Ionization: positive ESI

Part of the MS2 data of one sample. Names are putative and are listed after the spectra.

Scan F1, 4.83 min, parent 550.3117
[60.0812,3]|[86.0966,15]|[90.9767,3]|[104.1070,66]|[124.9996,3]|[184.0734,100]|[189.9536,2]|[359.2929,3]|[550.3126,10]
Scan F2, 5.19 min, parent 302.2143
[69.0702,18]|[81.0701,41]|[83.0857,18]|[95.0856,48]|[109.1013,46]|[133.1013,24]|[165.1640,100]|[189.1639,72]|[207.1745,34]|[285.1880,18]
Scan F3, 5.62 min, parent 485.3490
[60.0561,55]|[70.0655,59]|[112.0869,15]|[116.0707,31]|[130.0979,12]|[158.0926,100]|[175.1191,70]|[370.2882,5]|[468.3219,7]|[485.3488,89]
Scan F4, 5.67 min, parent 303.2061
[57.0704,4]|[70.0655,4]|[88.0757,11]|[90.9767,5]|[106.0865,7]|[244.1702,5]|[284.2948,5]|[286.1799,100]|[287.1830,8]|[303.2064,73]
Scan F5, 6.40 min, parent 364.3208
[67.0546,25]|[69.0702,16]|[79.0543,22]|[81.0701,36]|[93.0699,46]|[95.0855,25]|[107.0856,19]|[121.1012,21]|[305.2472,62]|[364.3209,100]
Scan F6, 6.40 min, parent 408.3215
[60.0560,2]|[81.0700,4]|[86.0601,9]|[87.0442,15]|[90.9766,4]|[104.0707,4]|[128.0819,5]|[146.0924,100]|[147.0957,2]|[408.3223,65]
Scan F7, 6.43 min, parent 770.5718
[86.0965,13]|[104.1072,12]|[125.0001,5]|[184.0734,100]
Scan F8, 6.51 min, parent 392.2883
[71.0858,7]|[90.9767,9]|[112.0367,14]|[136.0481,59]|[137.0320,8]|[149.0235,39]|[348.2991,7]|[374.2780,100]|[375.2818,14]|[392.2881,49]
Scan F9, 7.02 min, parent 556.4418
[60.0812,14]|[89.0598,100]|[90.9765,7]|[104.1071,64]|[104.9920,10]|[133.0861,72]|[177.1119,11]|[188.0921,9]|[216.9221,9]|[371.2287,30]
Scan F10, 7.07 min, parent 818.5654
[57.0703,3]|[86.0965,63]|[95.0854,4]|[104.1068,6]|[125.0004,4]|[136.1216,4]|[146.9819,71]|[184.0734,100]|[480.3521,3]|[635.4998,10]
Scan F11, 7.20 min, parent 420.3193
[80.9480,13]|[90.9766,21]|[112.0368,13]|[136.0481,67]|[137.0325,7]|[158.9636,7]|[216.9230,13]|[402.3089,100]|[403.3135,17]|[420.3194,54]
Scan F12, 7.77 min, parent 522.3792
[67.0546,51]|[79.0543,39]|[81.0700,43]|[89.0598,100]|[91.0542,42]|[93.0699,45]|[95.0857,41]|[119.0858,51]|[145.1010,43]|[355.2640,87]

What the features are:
F1 (550.3117): The ion is C26H49NO9P+.
Peaks: 86.0966 C5H12N+ | 104.1070 C5H14NO+ | 184.0734 C5H15NO4P+ | 550.3126 precursor
F2 (302.2143): Ion formula probably C16H32NO2S+.
Peaks: 69.0702 C5H9+ | 81.0701 C6H9+ | 83.0857 C6H11+ | 95.0856 C7H11+ | 109.1013 C8H13+ (loss of C8H19NO2S) | 133.1013 C10H13+ (loss of C6H19NO2S) | 165.1640 C12H21+ (loss of C4H11NO2S) | 189.1639 C14H21+ (loss of C2H11NO2S) | 207.1745 C14H23O+ (loss of C2H9NOS) | 285.1880 C16H29O2S+ (loss of NH3)
F3 (485.3490): Ion C28H45N4O3+, likely [M+H]+ of C28H44N4O3; structure open. Likely class: Carboxylic acids and derivatives.
Peaks: 70.0655 C4H8N+ | 112.0869 C5H10N3+ | 116.0707 C5H10NO2+ | 130.0979 C5H12N3O+ | 158.0926 C6H12N3O2+ | 175.1191 C6H15N4O2+ | 468.3219 C28H42N3O3+ (loss of NH3) | 485.3488 precursor
F4 (303.2061): Ion formula probably C18H27N2O2+.
Peaks: 70.0655 C4H8N+ | 88.0757 C4H10NO+ | 106.0865 C4H12NO2+ (loss of C14H15N) | 244.1702 C16H22NO+ (loss of C2H5NO) | 286.1799 C18H24NO2+ (loss of NH3) | 303.2064 precursor
F5 (364.3208): Ion C23H42NO2+, likely [M]+ of C23H42NO2; structure open. Likely class: Organonitrogen compounds.
Peaks: 67.0546 C5H7+ | 69.0702 C5H9+ | 79.0543 C6H7+ | 81.0701 C6H9+ | 93.0699 C7H9+ | 95.0855 C7H11+ | 107.0856 C8H11+ | 121.1012 C9H13+ | 305.2472 C20H33O2+ (loss of C3H9N) | 364.3209 precursor
F6 (408.3215): Ion C23H42N3O3+, likely [M+H]+ of C23H41N3O3; structure open.
Candidates for C23H41N3O3 [M+H]+, with the chance of each: CCCCCC=CCC=CCCCCCCCC(=O)NC(=N)N(C)CC(=O)OC (in silico): 20% | not listed: 80%
Peaks: 81.0700 C6H9+ | 86.0601 C4H8NO+ | 87.0442 C4H7O2+ | 104.0707 C4H10NO2+ | 128.0819 C5H10N3O+ | 146.0924 C5H12N3O2+ | 408.3223 precursor
F7 (770.5718): The ion is C43H81NO8P+. Likely class: Glycerophospholipids.
Peaks: 86.0965 C5H12N+ | 104.1072 C5H14NO+ | 125.0001 C2H6O4P+ | 184.0734 C5H15NO4P+
F8 (392.2883): Ion C20H39N3NaO3+, likely [M+Na]+ of C20H39N3O3; structure open.
Peaks: 71.0858 C5H11+ | 112.0367 C3H7NNaO2+ | 136.0481 C4H7N3NaO+ | 137.0320 C4H6N2NaO2+ | 149.0235 C8H5O3+ | 348.2991 C19H39N3NaO+ (loss of CO2) | 374.2780 C20H37N3NaO2+ (loss of H2O) | 392.2881 precursor
F9 (556.4418): The ion is C28H62NO9+. Likely class: Organooxygen compounds.
Peaks: 89.0598 C4H9O2+ | 133.0861 C6H13O3+ | 177.1119 C8H17O4+ | 188.0921 C8H14NO4+ | 371.2287 C16H35O9+ (loss of C12H27N)
F10 (818.5654): The ion is C45H82NNaO8P+. Likely class: Glycerophospholipids.
Peaks: 86.0965 C5H12N+ | 104.1068 C5H14NO+ | 146.9819 C2H5NaO4P+
F11 (420.3193): Ion C22H43N3NaO3+, likely [M+Na]+ of C22H43N3O3; structure open. This ion alone may not settle the call.
Peaks: 112.0368 C3H7NNaO2+ | 136.0481 C4H7N3NaO+ | 137.0325 C4H6N2NaO2+ | 402.3089 C22H41N3NaO2+ (loss of H2O) | 420.3194 precursor
F12 (522.3792): Ion formula probably C30H52NO6+.
Peaks: 67.0546 C5H7+ | 79.0543 C6H7+ | 81.0700 C6H9+ | 91.0542 C7H7+ | 93.0699 C7H9+ | 95.0857 C7H11+ | 119.0858 C9H11+ | 145.1010 C11H13+
